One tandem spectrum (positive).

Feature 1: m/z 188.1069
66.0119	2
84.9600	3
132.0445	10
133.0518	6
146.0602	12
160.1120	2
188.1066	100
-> The ion is C12H14NO+. RT = 300 s.
Annotated peaks: 132.0445: C8H6NO+ | 133.0518: C8H7NO+• | 146.0602: C9H8NO+ | 160.1120: C11H14N+ | 188.1066: precursor

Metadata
Source: Homo sapiens
Mass spectrometer: Q Exactive
Study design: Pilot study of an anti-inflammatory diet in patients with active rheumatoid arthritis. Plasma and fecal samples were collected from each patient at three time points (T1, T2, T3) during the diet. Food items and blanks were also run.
This injection: time: visit T1; clinical group: rheumatoid arthritis; material: blood plasma; method: C18 reverse phase, ESI positive, Q Exactive; treatment: anti-inflammatory diet; extract: methanol-water (1:1)
Project: Pilot Anti-inflammatory Diet in Rheumatoid Arthritis Patients with Active Disease
